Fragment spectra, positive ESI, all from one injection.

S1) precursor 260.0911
    mz[84.081]=252
    mz[86.097]=286
    mz[96.044]=1000 C5H6NO+ loss of C9H8O3
    mz[119.050]=256 C8H7O+ loss of C6H7NO3
    mz[122.060]=59 C7H8NO+ loss of C7H6O3
    mz[123.044]=530 C7H7O2+ loss of C7H7NO2
    mz[147.044]=210 C9H7O2+ loss of C5H7NO2
    mz[147.113]=61
    mz[160.088]=74
    mz[165.054]=400 C9H9O3+ loss of C5H5NO
    mz[187.951]=54
    mz[214.144]=128
    mz[218.081]=58 C12H12NO3+ loss of C2H2O
    mz[237.909]=69
    mz[251.933]=56
    mz[260.090]=412 C14H14NO4+ (precursor)
Assignment: C14H14NO4+; most likely C14H14NO4 as [M]+. No structure assigned. (p = 0.89). Elutes at 32 s.
Possible structures for C14H14NO4 [M]+ (probability): O=C(O)C(Cc1ccc(O)cc1)[n+]1cccc(O)c1 (in silico), p=0.22; not listed, p=0.78

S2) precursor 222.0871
    mz[50.905]=44
    mz[53.928]=49
    mz[59.927]=51
    mz[134.060]=1000 C8H8NO+ loss of C2H4N2O2
    mz[177.055]=59
    mz[204.076]=296 C10H10N3O2+ loss of H2O
    mz[222.087]=638 C10H12N3O3+ (precursor)
Assignment: C10H12N3O3+; most likely C10H11N3O3 as [M+H]+. No structure assigned. (p = 0.73). Elutes at 50 s.
Possible structures (probability): phorbatopsin B, NC1=NC(=O)C(C(O)c2ccc(O)cc2)N1 as [M+H]+, p=0.09; Nc1ncc(C2C=C(CO)C(O)C2O)c(=O)[nH]1 as [M+H-H2O]+, p=0.03; not listed, p=0.88

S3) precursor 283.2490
    mz[50.954]=44
    mz[53.951]=51
    mz[69.070]=88 C5H9+
    mz[155.154]=87 C9H19N2+ loss of C6H12N2O
    mz[156.138]=417 C9H18NO+ loss of C6H13N3
    mz[173.165]=89 C9H21N2O+ loss of C6H10N2
    mz[215.187]=232 C10H23N4O+ loss of C5H8
    mz[279.948]=70
    mz[283.248]=1000 C15H31N4O+ (precursor)
Assignment: C15H31N4O+; most likely C15H30N4O as [M+H]+. No structure assigned. (p = 0.93). Elutes at 201 s.

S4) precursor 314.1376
    mz[58.058]=33
    mz[70.032]=31
    mz[108.044]=79 C6H6NO+
    mz[121.065]=367 C8H9O+ loss of C10H11NO3
    mz[133.066]=33
    mz[145.028]=360 C9H5O2+ loss of C9H15NO2
    mz[156.077]=153
    mz[157.080]=31
    mz[158.007]=162
    mz[176.053]=30
    mz[177.054]=1000 C10H9O3+ loss of C8H11NO
    mz[245.100]=43
    mz[283.711]=42
    mz[298.180]=37
    mz[314.138]=160 C18H20NO4+ (precursor)
Assignment: Composition C18H20NO4+; not identified further. Class: Phenols. (p = 1.00). Elutes at 220 s.

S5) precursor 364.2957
    mz[50.007]=31
    mz[73.901]=34
    mz[92.129]=37
    mz[95.060]=66 C5H7N2+
    mz[107.060]=35 C6H7N2+
    mz[161.210]=35
    mz[231.268]=40
    mz[253.259]=37
    mz[317.258]=130 C20H33N2O+ loss of CH5NO
    mz[329.256]=45
    mz[335.268]=431 C20H35N2O2+ loss of CH3N
    mz[336.276]=39
    mz[347.270]=224 C21H35N2O2+ loss of NH3
    mz[364.296]=1000 C21H38N3O2+ (precursor)
Assignment: Composition C21H38N3O2+; not identified further. (p = 0.99). Elutes at 234 s.

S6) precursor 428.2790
    mz[81.070]=502 C6H9+
    mz[93.070]=377 C7H9+
    mz[95.086]=772 C7H11+
    mz[105.070]=433 C8H9+
    mz[107.085]=398 C8H11+
    mz[109.101]=340 C8H13+
    mz[121.101]=314 C9H13+
    mz[131.085]=429 C10H11+
    mz[133.101]=306 C10H13+
    mz[135.117]=358 C10H15+
    mz[145.101]=606 C11H13+
    mz[147.117]=687 C11H15+
    mz[155.085]=333 C12H11+
    mz[157.101]=456 C12H13+
    mz[159.117]=573 C12H15+
    mz[171.117]=325 C13H15+
    mz[197.133]=307 C15H17+
    mz[199.148]=314 C15H19+
    mz[203.179]=815 C15H23+
    mz[213.164]=328 C16H21+
    mz[253.194]=1000 C19H25+ loss of C7H13NO4
    mz[269.189]=391 C19H25O+ loss of C7H13NO3
    mz[271.206]=522 C19H27O+ loss of C7H11NO3
    mz[307.241]=907 C23H31+ loss of C3H7NO4
    mz[325.252]=572 C23H33O+ loss of C3H5NO3
    mz[335.236]=735 C24H31O+ loss of C2H7NO3
    mz[353.248]=574 C24H33O2+ loss of C2H5NO2
    mz[428.279]=838 C26H38NO4+ (precursor)
Assignment: Composition C26H38NO4+; not identified further. Class: Steroids and steroid derivatives. (p = 0.92). Elutes at 250 s.

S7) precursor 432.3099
    mz[76.040]=771 C2H6NO2+
    mz[81.070]=375 C6H9+
    mz[93.070]=91 C7H9+
    mz[95.086]=252 C7H11+
    mz[105.070]=93 C8H9+
    mz[107.086]=253 C8H11+
    mz[109.101]=188 C8H13+
    mz[121.101]=199 C9H13+
    mz[133.102]=190 C10H13+
    mz[135.117]=295 C10H15+
    mz[145.102]=95 C11H13+
    mz[147.117]=274 C11H15+
    mz[149.133]=258 C11H17+
    mz[158.081]=368 C7H12NO3+
    mz[159.117]=221 C12H15+
    mz[161.132]=537 C12H17+
    mz[163.112]=104 C11H15O+
    mz[175.149]=303 C13H19+
    mz[177.128]=92 C12H17O+
    mz[187.149]=80 C14H19+
    mz[189.164]=105 C14H21+
    mz[201.164]=360 C15H21+
    mz[203.143]=87 C14H19O+
    mz[215.180]=306
    mz[321.258]=460 C24H33+ loss of C2H9NO4
    mz[339.268]=606 C24H35O+ loss of C2H7NO3
    mz[414.300]=1000 C26H40NO3+ loss of H2O
    mz[415.306]=195
Assignment: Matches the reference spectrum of Glycoursodeoxycholic acid. Formula C26H43NO5, ion [M+H-H2O]+, structure CC(CCC(=O)NCC(=O)O)C1CCC2C3C(O)CC4CC(O)CCC4(C)C3CCC12C. (Lipids and lipid-like molecules > Steroids and steroid derivatives). Elutes at 273 s.

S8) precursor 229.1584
    mz[81.070]=334 C6H9+ loss of C10H12O
    mz[91.054]=120 C7H7+ loss of C9H14O
    mz[93.070]=266 C7H9+ loss of C9H12O
    mz[95.085]=455 C7H11+ loss of C9H10O
    mz[105.070]=265 C8H9+ loss of C8H12O
    mz[107.085]=307 C8H11+ loss of C8H10O
    mz[109.101]=175 C8H13+ loss of C8H8O
    mz[119.085]=535 C9H11+ loss of C7H10O
    mz[121.101]=331 C9H13+ loss of C7H8O
    mz[131.085]=186 C10H11+ loss of C6H10O
    mz[133.101]=579 C10H13+ loss of C6H8O
    mz[135.117]=429 C10H15+ loss of C6H6O
    mz[145.101]=270 C11H13+ loss of C5H8O
    mz[147.117]=473 C11H15+ loss of C5H6O
    mz[149.133]=132 C11H17+ loss of C5H4O
    mz[155.086]=102 C12H11+ loss of C4H10O
    mz[159.117]=616 C12H15+ loss of C4H6O
    mz[161.132]=90 C12H17+ loss of C4H4O
    mz[169.101]=188 C13H13+ loss of C3H8O
    mz[171.117]=152 C13H15+ loss of C3H6O
    mz[173.132]=448 C13H17+ loss of C3H4O
    mz[183.116]=80 C14H15+ loss of C2H6O
    mz[185.132]=152 C14H17+ loss of C2H4O
    mz[187.148]=301 C14H19+ loss of C2H2O
    mz[196.124]=94 C15H16+•
    mz[201.163]=180 C15H21+ loss of CO
    mz[211.148]=393 C16H19+ loss of H2O
    mz[229.160]=1000 C16H21O+ (precursor)
Assignment: Composition C16H21O+; not identified further. (p = 0.99). Elutes at 306 s.

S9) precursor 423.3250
    mz[81.070]=311 C6H9+
    mz[93.070]=179 C7H9+
    mz[95.085]=673 C7H11+
    mz[105.070]=255 C8H9+
    mz[107.085]=302 C8H11+
    mz[109.101]=421 C8H13+
    mz[119.085]=436 C9H11+
    mz[121.101]=486 C9H13+
    mz[123.117]=208 C9H15+
    mz[133.101]=223 C10H13+
    mz[135.117]=231 C10H15+
    mz[145.101]=421 C11H13+
    mz[147.117]=404 C11H15+
    mz[149.132]=283 C11H17+
    mz[159.117]=357 C12H15+
    mz[161.132]=404 C12H17+
    mz[163.148]=295 C12H19+
    mz[173.132]=496 C13H17+
    mz[175.148]=535 C13H19+
    mz[177.164]=342 C13H21+
    mz[187.148]=678 C14H19+
    mz[189.164]=381 C14H21+
    mz[201.164]=472 C15H21+
    mz[203.180]=310 C15H23+
    mz[233.154]=455 C15H21O2+ loss of C14H22
    mz[247.169]=165 C16H23O2+ loss of C13H20
    mz[377.320]=204 C28H41+ loss of CH2O2
    mz[423.325]=1000 C29H43O2+ (precursor)
Assignment: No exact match. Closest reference: Oleanolic acid, CC1(C)CCC2(C(=O)O)CCC3(C)C(=CCC4C5(C)CCC(O)C(C)(C)C5CCC43C)C2C1 ([M+H-H2O]+ 439.3571), shifted by -16.0313 (-CH4). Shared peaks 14, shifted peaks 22. That gives C29H43O2+. Treat the relationship as a lead only. Elutes at 345 s.

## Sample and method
Species: Rattus norvegicus
Mass spectrometer: Q Exactive
Study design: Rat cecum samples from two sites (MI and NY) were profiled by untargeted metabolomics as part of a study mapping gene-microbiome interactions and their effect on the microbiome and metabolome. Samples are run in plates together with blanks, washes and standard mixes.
Material: cecum
Setting: site MI
Method: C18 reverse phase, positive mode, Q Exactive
Extract: 50% MeOH
Data set: CMI - SEED - Cecum Metabolomics
Accession: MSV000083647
